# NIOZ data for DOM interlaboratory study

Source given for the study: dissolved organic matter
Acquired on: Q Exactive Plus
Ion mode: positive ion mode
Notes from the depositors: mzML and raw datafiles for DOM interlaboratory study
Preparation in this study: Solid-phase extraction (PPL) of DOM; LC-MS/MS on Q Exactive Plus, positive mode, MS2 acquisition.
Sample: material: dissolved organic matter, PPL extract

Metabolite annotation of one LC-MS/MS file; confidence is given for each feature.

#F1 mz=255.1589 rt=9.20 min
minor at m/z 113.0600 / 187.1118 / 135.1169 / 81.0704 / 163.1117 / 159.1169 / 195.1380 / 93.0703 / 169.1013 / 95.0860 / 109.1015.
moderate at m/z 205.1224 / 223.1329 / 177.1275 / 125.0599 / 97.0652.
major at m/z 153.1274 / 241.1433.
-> Assigned ions: 241.1433 C13H21O4+, 153.1274 C10H17O+. The ion is C14H23O4+.

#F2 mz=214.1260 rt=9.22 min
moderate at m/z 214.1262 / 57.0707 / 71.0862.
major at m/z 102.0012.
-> Fragment formulas: 102.0012 C3H4NOS+, 71.0862 C5H11+, 57.0707 C4H9+. Octhilinone, CCCCCCCCn1sccc1=O; C11H19NOS, [M+H]+. No standard was run.
Ranked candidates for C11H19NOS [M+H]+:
- Octhilinone, CCCCCCCCn1sccc1=O: 97%
- something else: 3%

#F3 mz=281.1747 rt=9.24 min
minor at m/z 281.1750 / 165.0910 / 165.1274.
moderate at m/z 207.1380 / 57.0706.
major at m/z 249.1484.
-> Fragment formulas: 249.1484 C15H21O3+, 207.1380 C13H19O2+, 165.1274 C11H17O+, 165.0910 C10H13O2+, 57.0706 C4H9+. The ion is C16H25O4+.

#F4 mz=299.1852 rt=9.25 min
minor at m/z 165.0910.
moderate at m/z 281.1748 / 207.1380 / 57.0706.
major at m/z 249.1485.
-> Main product ions: 281.1748 C16H25O4+, 249.1485 C15H21O3+, 207.1380 C13H19O2+, 165.0910 C10H13O2+, 57.0706 C4H9+. Ion C16H27O5+, likely [M+H]+ of C16H26O5; structure open.

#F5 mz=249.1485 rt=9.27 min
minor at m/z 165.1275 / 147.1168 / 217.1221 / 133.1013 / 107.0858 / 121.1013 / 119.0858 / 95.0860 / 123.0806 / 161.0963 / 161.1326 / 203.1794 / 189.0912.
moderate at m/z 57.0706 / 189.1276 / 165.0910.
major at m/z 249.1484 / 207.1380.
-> The ion is C15H21O3+. Possibly an in-source product of F3.

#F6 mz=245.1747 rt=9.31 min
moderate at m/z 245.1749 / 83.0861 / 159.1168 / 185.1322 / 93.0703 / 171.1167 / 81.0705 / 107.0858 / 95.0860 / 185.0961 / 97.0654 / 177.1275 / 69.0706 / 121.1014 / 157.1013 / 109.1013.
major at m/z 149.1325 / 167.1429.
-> Assigned ions: 167.1429 C11H19O+, 159.1168 C12H15+, 149.1325 C11H17+, 93.0703 C7H9+, 83.0861 C6H11+, 81.0705 C6H9+. Ion C13H25O4+, likely [M+H]+ of C13H24O4; structure open.
Ranked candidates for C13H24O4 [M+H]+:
- 12-methoxy-12-oxododecanoic acid, COC(=O)CCCCCCCCCCC(=O)O: 7%
- Brassylic acid, O=C(O)CCCCCCCCCCCC(=O)O: 3%
- something else: 90%

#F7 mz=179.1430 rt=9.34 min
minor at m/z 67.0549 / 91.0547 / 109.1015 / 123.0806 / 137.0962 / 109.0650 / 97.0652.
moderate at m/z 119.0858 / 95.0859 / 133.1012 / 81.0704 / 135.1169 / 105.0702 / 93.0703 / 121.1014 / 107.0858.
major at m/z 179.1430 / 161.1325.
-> Fragment formulas: 161.1325 C12H17+, 135.1169 C10H15+, 133.1012 C10H13+, 119.0858 C9H11+, 95.0859 C7H11+, 81.0704 C6H9+. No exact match. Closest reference: 10-Hydroxydecanoic acid, O=C(O)CCCCCCCCCO ([M+H-2H2O]+ 153.1274), shifted by +26.0157 (+C2H2). 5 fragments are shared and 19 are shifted. That gives C12H19O+. Suggests C2H2 more (two carbons and a double bond). The link is tentative.

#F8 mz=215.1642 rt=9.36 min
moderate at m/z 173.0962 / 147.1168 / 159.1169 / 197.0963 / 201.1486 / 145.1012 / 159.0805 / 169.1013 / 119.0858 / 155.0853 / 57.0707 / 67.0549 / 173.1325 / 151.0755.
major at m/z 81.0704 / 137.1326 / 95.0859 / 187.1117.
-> Fragment formulas: 137.1326 C10H17+, 81.0704 C6H9+. Ion C12H23O3+, likely [M+H]+ of C12H22O3; structure open.

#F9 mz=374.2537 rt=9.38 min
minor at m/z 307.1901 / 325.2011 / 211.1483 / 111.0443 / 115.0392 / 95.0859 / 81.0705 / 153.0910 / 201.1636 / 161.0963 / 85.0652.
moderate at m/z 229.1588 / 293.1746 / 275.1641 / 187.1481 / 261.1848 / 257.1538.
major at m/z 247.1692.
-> Peaks explained: 247.1692 C16H23O2+, 229.1588 C16H21O+. Ion C19H36NO6+, likely [M+NH4]+ of C19H32O6; structure open.

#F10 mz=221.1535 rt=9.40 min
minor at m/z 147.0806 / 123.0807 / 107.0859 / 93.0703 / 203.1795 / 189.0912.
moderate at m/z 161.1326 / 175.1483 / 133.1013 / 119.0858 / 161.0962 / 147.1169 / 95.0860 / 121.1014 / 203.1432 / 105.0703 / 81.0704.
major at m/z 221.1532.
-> Main product ions: 175.1483 C13H19+, 161.1326 C12H17+, 133.1013 C10H13+. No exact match. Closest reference: 5-hydroxyculmorin, CC1(C)C(O)CCC2(C)C3C(O)CC2(C)C(O)C31 ([M+H-2H2O]+ 219.1743), shifted by +1.9793 (+O -CH2). 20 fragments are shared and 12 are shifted. Ion formula C14H21O2+. The link is tentative.

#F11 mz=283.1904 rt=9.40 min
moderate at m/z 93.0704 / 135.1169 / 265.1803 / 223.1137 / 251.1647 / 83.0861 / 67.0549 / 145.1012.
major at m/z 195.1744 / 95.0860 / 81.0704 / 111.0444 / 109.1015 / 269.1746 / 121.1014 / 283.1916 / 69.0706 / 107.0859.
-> Fragment formulas: 195.1744 C13H23O+, 95.0860 C7H11+, 81.0704 C6H9+. The ion is C16H27O4+.

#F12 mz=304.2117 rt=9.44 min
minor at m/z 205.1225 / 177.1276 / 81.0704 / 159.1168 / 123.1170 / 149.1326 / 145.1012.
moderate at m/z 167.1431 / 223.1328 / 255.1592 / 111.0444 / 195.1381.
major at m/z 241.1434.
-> Assigned ions: 255.1592 C14H23O4+, 241.1434 C13H21O4+, 223.1328 C13H19O3+, 167.1431 C11H19O+. Ion C15H30NO5+, likely [M+NH4]+ of C15H26O5; structure open.

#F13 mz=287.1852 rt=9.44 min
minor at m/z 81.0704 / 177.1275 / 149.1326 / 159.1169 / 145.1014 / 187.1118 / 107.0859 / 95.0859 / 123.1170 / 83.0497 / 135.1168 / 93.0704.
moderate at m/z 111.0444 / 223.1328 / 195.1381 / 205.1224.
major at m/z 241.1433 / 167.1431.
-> Peaks explained: 241.1433 C13H21O4+, 223.1328 C13H19O3+, 205.1224 C13H17O2+, 195.1381 C12H19O2+, 167.1431 C11H19O+, 111.0444 C6H7O2+. Ion C15H27O5+, likely [M+H]+ of C15H26O5; structure open.

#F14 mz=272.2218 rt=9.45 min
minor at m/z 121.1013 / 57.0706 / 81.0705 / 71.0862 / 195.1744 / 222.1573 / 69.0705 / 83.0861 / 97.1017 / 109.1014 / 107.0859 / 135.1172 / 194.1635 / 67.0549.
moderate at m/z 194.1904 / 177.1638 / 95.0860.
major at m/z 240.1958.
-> Main product ions: 240.1958 C14H26NO2+, 194.1904 C13H24N+, 177.1638 C13H21+, 95.0860 C7H11+. Ion C15H30NO3+, likely [M+H]+ of C15H29NO3; structure open.

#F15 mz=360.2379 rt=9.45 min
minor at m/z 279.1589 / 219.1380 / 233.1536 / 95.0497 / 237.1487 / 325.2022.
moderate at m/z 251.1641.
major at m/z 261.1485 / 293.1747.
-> Ion C18H34NO6+, likely [M+NH4]+ of C18H30O6; structure open.

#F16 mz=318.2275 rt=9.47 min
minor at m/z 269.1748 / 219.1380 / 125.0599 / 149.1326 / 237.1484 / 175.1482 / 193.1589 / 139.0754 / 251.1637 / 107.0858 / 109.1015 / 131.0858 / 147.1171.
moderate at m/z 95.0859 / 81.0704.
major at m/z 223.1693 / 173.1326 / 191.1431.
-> Peaks explained: 223.1693 C14H23O2+, 191.1431 C13H19O+, 173.1326 C13H17+, 95.0859 C7H11+. The ion is C16H32NO5+.

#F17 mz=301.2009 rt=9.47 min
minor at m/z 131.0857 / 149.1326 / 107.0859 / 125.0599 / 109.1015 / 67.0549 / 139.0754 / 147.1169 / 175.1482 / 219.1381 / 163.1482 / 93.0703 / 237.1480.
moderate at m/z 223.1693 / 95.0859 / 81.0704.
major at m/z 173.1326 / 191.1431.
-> Main product ions: 223.1693 C14H23O2+, 191.1431 C13H19O+, 173.1326 C13H17+. Ion C16H29O5+, likely [M+H]+ of C16H28O5; structure open.

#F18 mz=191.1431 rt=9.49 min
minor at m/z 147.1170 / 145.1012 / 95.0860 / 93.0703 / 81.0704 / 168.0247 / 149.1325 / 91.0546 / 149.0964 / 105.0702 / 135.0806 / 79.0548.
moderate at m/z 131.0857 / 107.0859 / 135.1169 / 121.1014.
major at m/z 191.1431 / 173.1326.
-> Main product ions: 173.1326 C13H17+, 131.0857 C10H11+. The ion is C13H19O+.

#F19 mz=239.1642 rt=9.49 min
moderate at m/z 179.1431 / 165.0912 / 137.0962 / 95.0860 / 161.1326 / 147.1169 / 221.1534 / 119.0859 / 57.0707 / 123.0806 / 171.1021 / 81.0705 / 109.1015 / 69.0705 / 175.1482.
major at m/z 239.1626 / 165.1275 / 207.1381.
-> No confident match or formula.

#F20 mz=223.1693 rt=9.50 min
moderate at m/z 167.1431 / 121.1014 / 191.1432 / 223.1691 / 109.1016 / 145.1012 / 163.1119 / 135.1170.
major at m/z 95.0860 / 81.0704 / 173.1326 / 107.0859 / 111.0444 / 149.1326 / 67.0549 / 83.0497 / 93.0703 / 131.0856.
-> Fragment formulas: 173.1326 C13H17+, 95.0860 C7H11+, 81.0704 C6H9+. The ion is C14H23O2+.

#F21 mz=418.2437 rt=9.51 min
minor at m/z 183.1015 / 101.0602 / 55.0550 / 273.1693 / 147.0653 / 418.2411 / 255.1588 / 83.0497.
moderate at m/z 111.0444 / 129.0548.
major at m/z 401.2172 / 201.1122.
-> Fragment formulas: 401.2172 C20H33O8+, 201.1122 C10H17O4+, 183.1015 C10H15O3+, 129.0548 C6H9O3+, 111.0444 C6H7O2+, 101.0602 C5H9O2+. The ion is C20H36NO8+.

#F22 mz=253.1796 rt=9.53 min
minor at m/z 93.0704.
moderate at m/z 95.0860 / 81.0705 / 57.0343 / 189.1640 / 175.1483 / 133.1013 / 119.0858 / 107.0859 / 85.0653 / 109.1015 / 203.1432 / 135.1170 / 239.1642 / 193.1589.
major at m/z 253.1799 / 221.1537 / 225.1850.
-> Fragments: 225.1850 C14H25O2+, 221.1537 C14H21O2+, 189.1640 C14H21+, 95.0860 C7H11+, 81.0705 C6H9+, 57.0343 C3H5O+. The ion is C15H25O3+.

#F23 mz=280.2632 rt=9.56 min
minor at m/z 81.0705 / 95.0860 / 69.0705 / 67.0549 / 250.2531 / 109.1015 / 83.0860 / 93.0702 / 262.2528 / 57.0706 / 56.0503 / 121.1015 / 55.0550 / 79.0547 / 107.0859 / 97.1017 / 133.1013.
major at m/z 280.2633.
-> The ion is C18H34NO+.

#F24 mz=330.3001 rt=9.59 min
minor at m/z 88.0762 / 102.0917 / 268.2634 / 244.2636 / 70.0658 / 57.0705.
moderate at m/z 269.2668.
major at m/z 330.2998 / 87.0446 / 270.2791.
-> Assigned ions: 270.2791 C17H36NO+, 87.0446 C4H7O2+. The ion is C19H40NO3+.
Ranked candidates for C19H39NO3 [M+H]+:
- CCCCCCCCCCCCCN(CCO)CCOC(C)=O (in silico): 14%
- something else: 86%

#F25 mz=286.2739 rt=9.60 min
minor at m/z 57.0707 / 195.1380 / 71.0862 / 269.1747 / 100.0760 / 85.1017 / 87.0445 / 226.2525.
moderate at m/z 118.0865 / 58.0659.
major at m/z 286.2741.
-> Peaks explained: 118.0865 C5H12NO2+, 58.0659 C3H8N+, 57.0707 C4H9+. The ion is C17H36NO2+.
Ranked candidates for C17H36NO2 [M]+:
- 2-carboxyethyl-dodecyl-dimethylazanium, CCCCCCCCCCCC[N+](C)(C)CCC(=O)O: 43%
- something else: 57%

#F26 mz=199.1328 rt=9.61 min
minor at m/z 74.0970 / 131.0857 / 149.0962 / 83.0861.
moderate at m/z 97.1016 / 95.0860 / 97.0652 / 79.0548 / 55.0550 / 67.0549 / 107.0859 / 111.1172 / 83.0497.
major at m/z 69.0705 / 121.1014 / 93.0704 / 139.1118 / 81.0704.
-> Fragments: 121.1014 C9H13+, 93.0704 C7H9+, 69.0705 C5H9+. The ion is C11H19O3+.

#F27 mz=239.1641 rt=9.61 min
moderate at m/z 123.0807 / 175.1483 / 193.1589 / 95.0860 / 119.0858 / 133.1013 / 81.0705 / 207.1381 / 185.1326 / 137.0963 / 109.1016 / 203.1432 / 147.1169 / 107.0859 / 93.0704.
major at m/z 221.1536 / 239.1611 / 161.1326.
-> Unknown.

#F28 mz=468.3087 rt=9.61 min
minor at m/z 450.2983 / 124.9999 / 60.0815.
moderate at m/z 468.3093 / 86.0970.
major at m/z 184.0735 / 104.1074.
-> Assigned ions: 450.2983 C22H45NO6P+, 184.0735 C5H15NO4P+, 104.1074 C5H14NO+, 86.0970 C5H12N+. lysophosphatidylcholine; LPC 14:0; C22H46NO7P; [M+H]+.

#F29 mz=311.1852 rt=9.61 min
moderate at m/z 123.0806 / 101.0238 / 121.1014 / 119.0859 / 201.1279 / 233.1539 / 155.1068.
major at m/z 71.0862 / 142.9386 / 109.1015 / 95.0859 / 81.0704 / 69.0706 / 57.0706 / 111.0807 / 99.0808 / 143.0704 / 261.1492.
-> Fragments: 109.1015 C8H13+, 95.0859 C7H11+, 81.0704 C6H9+, 71.0862 C5H11+, 69.0706 C5H9+, 57.0706 C4H9+. Ion C17H27O5+, likely [M+H]+ of C17H26O5; structure open.
